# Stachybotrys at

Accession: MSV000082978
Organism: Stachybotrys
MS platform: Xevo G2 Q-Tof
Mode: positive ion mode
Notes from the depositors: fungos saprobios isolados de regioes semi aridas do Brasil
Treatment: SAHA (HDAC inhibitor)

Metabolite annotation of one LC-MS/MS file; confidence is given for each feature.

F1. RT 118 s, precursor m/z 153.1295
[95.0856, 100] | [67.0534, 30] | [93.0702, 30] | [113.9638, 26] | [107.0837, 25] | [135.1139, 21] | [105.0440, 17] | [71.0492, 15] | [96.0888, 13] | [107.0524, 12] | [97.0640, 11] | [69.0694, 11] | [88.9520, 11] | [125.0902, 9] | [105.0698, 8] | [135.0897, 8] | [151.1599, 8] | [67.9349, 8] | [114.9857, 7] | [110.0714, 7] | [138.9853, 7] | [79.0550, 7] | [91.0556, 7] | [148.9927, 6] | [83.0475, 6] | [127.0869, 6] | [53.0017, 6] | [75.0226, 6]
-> Composition C10H17O+; not identified further.
Annotated peaks: 105.0698 C8H9+ loss of C2H8O; 97.0640 C6H9O+ loss of C4H8; 95.0856 C7H11+ loss of C3H6O; 93.0702 C7H9+ loss of C3H8O; 79.0550 C6H7+ loss of C4H10O; 71.0492 C4H7O+ loss of C6H10; 69.0694 C5H9+ loss of C5H8O; 67.0534 C5H7+ loss of C5H10O; 53.0017 C3HO+
Structure candidates for C10H16O [M+H]+, most likely first: 0.07 Fenchone, CC12CCC(C1)C(C)(C)C2=O; 0.06 dihydrocarvone, C=C(C)C1CCC(C)C(=O)C1; 0.87 something else

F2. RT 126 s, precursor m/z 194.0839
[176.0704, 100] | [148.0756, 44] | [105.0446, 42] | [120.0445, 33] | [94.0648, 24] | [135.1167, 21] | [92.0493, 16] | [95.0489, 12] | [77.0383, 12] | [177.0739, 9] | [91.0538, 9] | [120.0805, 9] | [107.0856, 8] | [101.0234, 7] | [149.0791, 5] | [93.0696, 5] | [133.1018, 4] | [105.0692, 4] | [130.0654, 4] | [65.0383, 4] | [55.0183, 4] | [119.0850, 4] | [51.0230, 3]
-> C10H12NO3+; most likely C10H11NO3 as [M+H]+. No structure assigned.
Annotated peaks: 176.0704 C10H10NO2+ loss of H2O; 148.0756 C9H10NO+ loss of CH2O2; 130.0654 C9H8N+ loss of CH2O2 + H2O; 120.0805 C8H10N+ loss of C2H2O3; 120.0445 C7H6NO+ loss of C3H6O2; 107.0856 C8H11+ loss of C2HNO3; 105.0692 C8H9+ loss of C2H3NO3; 101.0234 C4H5O3+ loss of C6H7N; 95.0489 C6H7O+ loss of C4H5NO2; 94.0648 C6H8N+; 93.0696 C7H9+; 92.0493 C6H6N+; 91.0538 C7H7+; 77.0383 C6H5+; 65.0383 C5H5+
Structure candidates for C10H11NO3 [M+H]+, most likely first: 0.39 4-Anilino-4-oxobutanoic acid, O=C(O)CCC(=O)Nc1ccccc1; 0.61 something else

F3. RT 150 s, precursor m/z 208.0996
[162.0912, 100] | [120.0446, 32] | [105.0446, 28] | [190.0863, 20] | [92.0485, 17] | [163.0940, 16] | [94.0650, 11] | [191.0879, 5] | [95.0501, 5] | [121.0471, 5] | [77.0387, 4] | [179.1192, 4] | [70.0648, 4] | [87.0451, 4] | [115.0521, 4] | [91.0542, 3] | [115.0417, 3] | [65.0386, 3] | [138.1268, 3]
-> C11H14NO3+; most likely C11H13NO3 as [M+H]+. No structure assigned.
Annotated peaks: 190.0863 C11H12NO2+ loss of H2O; 162.0912 C10H12NO+ loss of CH2O2; 120.0446 C7H6NO+ loss of C4H8O2; 94.0650 C6H8N+; 92.0485 C6H6N+; 77.0387 C6H5+; 70.0648 C4H8N+
Structure candidates for C11H13NO3 [M+H]+, most likely first: 0.38 5-anilino-5-oxopentanoic acid, O=C(O)CCCC(=O)Nc1ccccc1; 0.62 something else
